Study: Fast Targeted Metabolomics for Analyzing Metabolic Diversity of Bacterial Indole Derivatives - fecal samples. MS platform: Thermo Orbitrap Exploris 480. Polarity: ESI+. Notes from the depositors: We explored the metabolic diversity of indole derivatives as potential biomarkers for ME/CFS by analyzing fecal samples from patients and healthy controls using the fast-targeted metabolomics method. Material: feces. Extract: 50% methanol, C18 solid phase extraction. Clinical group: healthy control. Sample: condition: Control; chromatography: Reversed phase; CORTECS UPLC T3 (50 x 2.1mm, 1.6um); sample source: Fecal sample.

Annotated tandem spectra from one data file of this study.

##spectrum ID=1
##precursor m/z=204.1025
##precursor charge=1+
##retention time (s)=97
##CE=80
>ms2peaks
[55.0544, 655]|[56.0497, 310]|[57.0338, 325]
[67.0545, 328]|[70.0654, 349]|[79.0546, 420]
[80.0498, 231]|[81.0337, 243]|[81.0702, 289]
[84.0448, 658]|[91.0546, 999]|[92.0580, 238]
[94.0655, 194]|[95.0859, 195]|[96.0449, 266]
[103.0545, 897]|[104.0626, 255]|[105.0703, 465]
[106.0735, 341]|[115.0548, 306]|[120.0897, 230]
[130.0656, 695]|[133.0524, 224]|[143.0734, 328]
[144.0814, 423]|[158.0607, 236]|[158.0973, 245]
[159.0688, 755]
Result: Ion formula C12H14NO2+; adduct and structure open.
Peak assignments: 55.0544 C4H7+ loss of C8H7NO2; 56.0497 C3H6N+ loss of C9H8O2; 57.0338 C3H5O+ loss of C9H9NO; 67.0545 C5H7+ loss of C7H7NO2; 70.0654 C4H8N+ loss of C8H6O2; 79.0546 C6H7+ loss of C6H7NO2; 80.0498 C5H6N+ loss of C7H8O2; 81.0337 C5H5O+ loss of C7H9NO; 81.0702 C6H9+ loss of C6H5NO2; 84.0448 C4H6NO+ loss of C8H8O; 91.0546 C7H7+ loss of C5H7NO2; 94.0655 C6H8N+ loss of C6H6O2; 95.0859 C7H11+ loss of C5H3NO2; 96.0449 C5H6NO+ loss of C7H8O; 103.0545 C8H7+ loss of C4H7NO2; 104.0626 C8H8+•; 105.0703 C8H9+ loss of C4H5NO2; 115.0548 C9H7+ loss of C3H7NO2; 130.0656 C9H8N+ loss of C3H6O2; 133.0524 C8H7NO+•; 143.0734 C10H9N+•; 144.0814 C10H10N+ loss of C2H4O2; 158.0607 C10H8NO+ loss of C2H6O; 158.0973 C11H12N+ loss of CH2O2; 159.0688 C10H9NO+•

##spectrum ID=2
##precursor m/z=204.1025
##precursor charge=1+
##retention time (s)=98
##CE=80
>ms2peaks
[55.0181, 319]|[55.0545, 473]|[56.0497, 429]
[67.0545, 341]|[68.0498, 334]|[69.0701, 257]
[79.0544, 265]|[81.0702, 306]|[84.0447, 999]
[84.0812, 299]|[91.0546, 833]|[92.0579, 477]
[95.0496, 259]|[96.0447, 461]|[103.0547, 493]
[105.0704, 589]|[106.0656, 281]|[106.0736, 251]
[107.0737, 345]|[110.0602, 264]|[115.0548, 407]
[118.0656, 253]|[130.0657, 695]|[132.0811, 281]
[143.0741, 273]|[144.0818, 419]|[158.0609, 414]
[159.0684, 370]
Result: Ion formula C12H14NO2+; adduct and structure open.
Peak assignments: 55.0181 C3H3O+ loss of C9H11NO; 55.0545 C4H7+ loss of C8H7NO2; 56.0497 C3H6N+ loss of C9H8O2; 67.0545 C5H7+ loss of C7H7NO2; 68.0498 C4H6N+ loss of C8H8O2; 69.0701 C5H9+ loss of C7H5NO2; 79.0544 C6H7+ loss of C6H7NO2; 81.0702 C6H9+ loss of C6H5NO2; 84.0447 C4H6NO+ loss of C8H8O; 84.0812 C5H10N+ loss of C7H4O2; 91.0546 C7H7+ loss of C5H7NO2; 95.0496 C6H7O+ loss of C6H7NO; 96.0447 C5H6NO+ loss of C7H8O; 103.0547 C8H7+ loss of C4H7NO2; 105.0704 C8H9+ loss of C4H5NO2; 106.0656 C7H8N+ loss of C5H6O2; 107.0737 C7H9N+•; 110.0602 C6H8NO+ loss of C6H6O; 115.0548 C9H7+ loss of C3H7NO2; 118.0656 C8H8N+ loss of C4H6O2; 130.0657 C9H8N+ loss of C3H6O2; 132.0811 C9H10N+ loss of C3H4O2; 143.0741 C10H9N+•; 144.0818 C10H10N+ loss of C2H4O2; 158.0609 C10H8NO+ loss of C2H6O; 159.0684 C10H9NO+•

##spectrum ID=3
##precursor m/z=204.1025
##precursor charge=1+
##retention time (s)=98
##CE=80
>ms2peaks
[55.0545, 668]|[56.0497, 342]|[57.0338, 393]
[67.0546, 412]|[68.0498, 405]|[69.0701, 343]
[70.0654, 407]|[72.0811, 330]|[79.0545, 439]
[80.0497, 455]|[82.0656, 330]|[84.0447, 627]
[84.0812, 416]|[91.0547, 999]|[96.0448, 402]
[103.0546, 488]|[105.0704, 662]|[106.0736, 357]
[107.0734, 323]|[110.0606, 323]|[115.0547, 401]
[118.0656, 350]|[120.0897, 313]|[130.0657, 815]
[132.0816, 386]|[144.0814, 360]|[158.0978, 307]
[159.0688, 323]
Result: Ion formula probably C12H14NO2+.
Peak assignments: 55.0545 C4H7+ loss of C8H7NO2; 56.0497 C3H6N+ loss of C9H8O2; 57.0338 C3H5O+ loss of C9H9NO; 67.0546 C5H7+ loss of C7H7NO2; 68.0498 C4H6N+ loss of C8H8O2; 69.0701 C5H9+ loss of C7H5NO2; 70.0654 C4H8N+ loss of C8H6O2; 72.0811 C4H10N+ loss of C8H4O2; 79.0545 C6H7+ loss of C6H7NO2; 80.0497 C5H6N+ loss of C7H8O2; 82.0656 C5H8N+ loss of C7H6O2; 84.0447 C4H6NO+ loss of C8H8O; 84.0812 C5H10N+ loss of C7H4O2; 91.0547 C7H7+ loss of C5H7NO2; 96.0448 C5H6NO+ loss of C7H8O; 103.0546 C8H7+ loss of C4H7NO2; 105.0704 C8H9+ loss of C4H5NO2; 107.0734 C7H9N+•; 110.0606 C6H8NO+ loss of C6H6O; 115.0547 C9H7+ loss of C3H7NO2; 118.0656 C8H8N+ loss of C4H6O2; 130.0657 C9H8N+ loss of C3H6O2; 132.0816 C9H10N+ loss of C3H4O2; 144.0814 C10H10N+ loss of C2H4O2; 158.0978 C11H12N+ loss of CH2O2; 159.0688 C10H9NO+•

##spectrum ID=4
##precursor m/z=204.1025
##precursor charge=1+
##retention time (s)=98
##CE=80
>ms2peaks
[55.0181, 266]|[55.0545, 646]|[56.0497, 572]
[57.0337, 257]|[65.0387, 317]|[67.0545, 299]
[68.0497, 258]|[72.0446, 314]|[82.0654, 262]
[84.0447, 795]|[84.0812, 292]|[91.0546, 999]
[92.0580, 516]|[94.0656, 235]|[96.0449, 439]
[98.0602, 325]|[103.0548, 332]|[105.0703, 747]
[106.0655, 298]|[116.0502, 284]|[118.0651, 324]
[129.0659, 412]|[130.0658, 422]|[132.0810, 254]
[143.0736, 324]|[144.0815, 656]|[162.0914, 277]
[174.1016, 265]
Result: Ion formula C12H14NO2+; adduct and structure open.
Peak assignments: 55.0181 C3H3O+ loss of C9H11NO; 55.0545 C4H7+ loss of C8H7NO2; 56.0497 C3H6N+ loss of C9H8O2; 57.0337 C3H5O+ loss of C9H9NO; 65.0387 C5H5+ loss of C7H9NO2; 67.0545 C5H7+ loss of C7H7NO2; 68.0497 C4H6N+ loss of C8H8O2; 72.0446 C3H6NO+ loss of C9H8O; 82.0654 C5H8N+ loss of C7H6O2; 84.0447 C4H6NO+ loss of C8H8O; 84.0812 C5H10N+ loss of C7H4O2; 91.0546 C7H7+ loss of C5H7NO2; 94.0656 C6H8N+ loss of C6H6O2; 96.0449 C5H6NO+ loss of C7H8O; 98.0602 C5H8NO+ loss of C7H6O; 103.0548 C8H7+ loss of C4H7NO2; 105.0703 C8H9+ loss of C4H5NO2; 106.0655 C7H8N+ loss of C5H6O2; 116.0502 C8H6N+ loss of C4H8O2; 118.0651 C8H8N+ loss of C4H6O2; 130.0658 C9H8N+ loss of C3H6O2; 132.0810 C9H10N+ loss of C3H4O2; 143.0736 C10H9N+•; 144.0815 C10H10N+ loss of C2H4O2; 162.0914 C10H12NO+ loss of C2H2O

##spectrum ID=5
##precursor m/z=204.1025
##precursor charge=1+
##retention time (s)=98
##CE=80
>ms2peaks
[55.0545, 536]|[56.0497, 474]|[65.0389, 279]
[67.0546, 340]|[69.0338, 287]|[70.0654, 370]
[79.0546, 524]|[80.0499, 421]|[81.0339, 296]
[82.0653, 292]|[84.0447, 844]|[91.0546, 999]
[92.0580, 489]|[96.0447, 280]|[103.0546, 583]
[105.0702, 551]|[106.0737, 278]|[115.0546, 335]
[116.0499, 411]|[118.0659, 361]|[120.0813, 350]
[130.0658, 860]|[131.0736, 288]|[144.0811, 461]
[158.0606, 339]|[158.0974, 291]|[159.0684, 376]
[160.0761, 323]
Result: Ion formula C12H14NO2+; adduct and structure open.
Peak assignments: 55.0545 C4H7+ loss of C8H7NO2; 56.0497 C3H6N+ loss of C9H8O2; 65.0389 C5H5+ loss of C7H9NO2; 67.0546 C5H7+ loss of C7H7NO2; 69.0338 C4H5O+ loss of C8H9NO; 70.0654 C4H8N+ loss of C8H6O2; 79.0546 C6H7+ loss of C6H7NO2; 80.0499 C5H6N+ loss of C7H8O2; 81.0339 C5H5O+ loss of C7H9NO; 82.0653 C5H8N+ loss of C7H6O2; 84.0447 C4H6NO+ loss of C8H8O; 91.0546 C7H7+ loss of C5H7NO2; 96.0447 C5H6NO+ loss of C7H8O; 103.0546 C8H7+ loss of C4H7NO2; 105.0702 C8H9+ loss of C4H5NO2; 115.0546 C9H7+ loss of C3H7NO2; 116.0499 C8H6N+ loss of C4H8O2; 118.0659 C8H8N+ loss of C4H6O2; 120.0813 C8H10N+ loss of C4H4O2; 130.0658 C9H8N+ loss of C3H6O2; 131.0736 C9H9N+•; 144.0811 C10H10N+ loss of C2H4O2; 158.0606 C10H8NO+ loss of C2H6O; 158.0974 C11H12N+ loss of CH2O2; 159.0684 C10H9NO+•; 160.0761 C10H10NO+ loss of C2H4O
